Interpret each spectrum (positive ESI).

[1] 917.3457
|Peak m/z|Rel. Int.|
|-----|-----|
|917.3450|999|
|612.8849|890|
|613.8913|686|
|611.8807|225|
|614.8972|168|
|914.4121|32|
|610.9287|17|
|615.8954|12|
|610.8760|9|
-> Not annotated. Retention time: 10.4 min.

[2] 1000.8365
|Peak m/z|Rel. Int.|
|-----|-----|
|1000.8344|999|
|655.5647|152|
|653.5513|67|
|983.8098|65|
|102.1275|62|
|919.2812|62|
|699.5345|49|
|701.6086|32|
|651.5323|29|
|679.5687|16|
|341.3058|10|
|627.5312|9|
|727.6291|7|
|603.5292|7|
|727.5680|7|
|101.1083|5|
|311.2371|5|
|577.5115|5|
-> Ion formula C65H110NO6+; adduct and structure open. Likely class: Glycerolipids. Estimated probability 0.99. Retention time: 10.4 min.
Peaks:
  m/z 341.3058 C21H41O3+
  m/z 627.5312 C41H71O4+
  m/z 651.5323 C43H71O4+
  m/z 653.5513 C43H73O4+
  m/z 655.5647 C43H75O4+
  m/z 699.5345 C47H71O4+
  m/z 701.6086 C45H81O5+
  m/z 727.5680 C49H75O4+
  m/z 983.8098 C65H107O6+ loss of NH3
  m/z 1000.8344 precursor

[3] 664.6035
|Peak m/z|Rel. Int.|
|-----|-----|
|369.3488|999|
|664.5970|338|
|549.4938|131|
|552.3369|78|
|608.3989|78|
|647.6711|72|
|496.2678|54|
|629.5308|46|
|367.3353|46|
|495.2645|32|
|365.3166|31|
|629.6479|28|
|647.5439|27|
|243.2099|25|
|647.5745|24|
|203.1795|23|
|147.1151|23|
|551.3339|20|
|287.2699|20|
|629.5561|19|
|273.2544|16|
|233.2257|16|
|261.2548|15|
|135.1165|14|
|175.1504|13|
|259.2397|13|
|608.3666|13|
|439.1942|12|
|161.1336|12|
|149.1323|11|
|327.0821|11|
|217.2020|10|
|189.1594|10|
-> Lipid: CE 18:3 (C45H74O2, [M+NH4]+). Retention time: 10.5 min.
Peaks:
  m/z 367.3353 C27H43+
  m/z 369.3488 C27H45+
  m/z 664.5970 precursor

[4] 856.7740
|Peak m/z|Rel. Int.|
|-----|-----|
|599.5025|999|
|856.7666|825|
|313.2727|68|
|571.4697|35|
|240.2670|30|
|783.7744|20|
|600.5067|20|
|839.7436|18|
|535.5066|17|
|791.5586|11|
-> Ion formula C53H103NNaO5+; adduct and structure open. Another ion of the same compound would help confirm this. Estimated probability 0.90. Retention time: 10.6 min.
Peaks:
  m/z 313.2727 C19H37O3+
  m/z 599.5025 C37H68NaO4+
  m/z 856.7666 precursor

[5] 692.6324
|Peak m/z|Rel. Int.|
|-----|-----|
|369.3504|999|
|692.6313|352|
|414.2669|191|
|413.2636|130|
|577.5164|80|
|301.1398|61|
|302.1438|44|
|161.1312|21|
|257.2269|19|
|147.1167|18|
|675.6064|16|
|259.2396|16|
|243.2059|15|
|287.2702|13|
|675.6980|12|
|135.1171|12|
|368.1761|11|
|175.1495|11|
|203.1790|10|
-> CE 20:3, C47H78O2, [M+NH4]+; cholesteryl ester by its class-specific fragments. Retention time: 10.8 min.
Peaks:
  m/z 369.3504 C27H45+
  m/z 692.6313 precursor

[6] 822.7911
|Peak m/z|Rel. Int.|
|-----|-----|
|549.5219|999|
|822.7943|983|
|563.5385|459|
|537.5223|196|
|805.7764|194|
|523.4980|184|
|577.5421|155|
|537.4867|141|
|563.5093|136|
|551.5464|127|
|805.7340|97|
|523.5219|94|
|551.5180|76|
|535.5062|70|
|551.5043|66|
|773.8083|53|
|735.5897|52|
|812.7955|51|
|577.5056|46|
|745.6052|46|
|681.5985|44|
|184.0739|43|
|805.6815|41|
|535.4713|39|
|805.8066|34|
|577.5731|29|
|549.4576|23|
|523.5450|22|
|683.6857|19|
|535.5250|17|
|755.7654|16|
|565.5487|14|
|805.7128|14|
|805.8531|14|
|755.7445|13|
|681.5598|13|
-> Ion C52H104NO5+, likely [M+NH4]+ of C52H100O5; structure open. Likely class: Glycerolipids. Estimated probability 0.97. Retention time: 10.8 min.
Peaks:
  m/z 535.5062 C35H67O3+
  m/z 537.4867 C34H65O4+
  m/z 537.5223 C35H69O3+
  m/z 549.5219 C36H69O3+
  m/z 551.5043 C35H67O4+
  m/z 563.5385 C37H71O3+
  m/z 822.7943 precursor

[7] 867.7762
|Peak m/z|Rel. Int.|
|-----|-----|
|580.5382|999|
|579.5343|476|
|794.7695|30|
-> Tentative composition C55H104NaO5+. Retention time: 11.0 min.

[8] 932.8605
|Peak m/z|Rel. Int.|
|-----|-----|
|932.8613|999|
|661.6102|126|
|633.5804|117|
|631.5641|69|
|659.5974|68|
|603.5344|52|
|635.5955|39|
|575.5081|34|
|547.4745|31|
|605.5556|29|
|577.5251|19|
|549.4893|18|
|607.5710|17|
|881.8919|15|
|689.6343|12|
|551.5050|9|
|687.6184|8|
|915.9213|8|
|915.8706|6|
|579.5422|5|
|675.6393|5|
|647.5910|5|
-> Ion formula C59H114NO6+; adduct and structure open. Likely class: Glycerolipids. Estimated probability 0.99. Retention time: 11.1 min.
Peaks:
  m/z 547.4745 C35H63O4+
  m/z 549.4893 C35H65O4+
  m/z 551.5050 C35H67O4+
  m/z 603.5344 C39H71O4+
  m/z 631.5641 C41H75O4+
  m/z 633.5804 C41H77O4+
  m/z 635.5955 C41H79O4+
  m/z 659.5974 C43H79O4+
  m/z 661.6102 C43H81O4+
  m/z 932.8613 precursor

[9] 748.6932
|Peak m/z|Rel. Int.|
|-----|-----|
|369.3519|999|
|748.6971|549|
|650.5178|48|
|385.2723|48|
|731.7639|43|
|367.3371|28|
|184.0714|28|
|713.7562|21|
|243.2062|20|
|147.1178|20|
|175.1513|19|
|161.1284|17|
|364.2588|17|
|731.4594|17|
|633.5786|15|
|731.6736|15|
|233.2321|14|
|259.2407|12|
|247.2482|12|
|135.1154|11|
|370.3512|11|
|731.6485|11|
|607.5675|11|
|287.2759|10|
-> Level 3: CE 24:3 | C51H86O2 | [M+NH4]+. Retention time: 11.4 min.
Peaks:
  m/z 369.3519 C27H45+
  m/z 748.6971 precursor

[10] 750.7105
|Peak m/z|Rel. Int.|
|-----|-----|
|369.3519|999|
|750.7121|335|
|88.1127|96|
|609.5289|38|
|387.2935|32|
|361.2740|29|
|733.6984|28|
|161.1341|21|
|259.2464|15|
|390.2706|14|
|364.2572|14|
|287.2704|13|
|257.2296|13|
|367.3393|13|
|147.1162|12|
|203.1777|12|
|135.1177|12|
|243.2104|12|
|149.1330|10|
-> Fragments are those of a cholesteryl ester. Mass fits CE 24:2, C51H88O2, as [M+NH4]+. Double-bond position and branching are not determined. Retention time: 11.7 min.
Peaks:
  m/z 88.1127 C5H14N+
  m/z 369.3519 C27H45+
  m/z 750.7121 precursor

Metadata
Organism or sample type: Mus musculus
Material: macrophages
Method: QTOF positive mode
Genotype: wild type
Title: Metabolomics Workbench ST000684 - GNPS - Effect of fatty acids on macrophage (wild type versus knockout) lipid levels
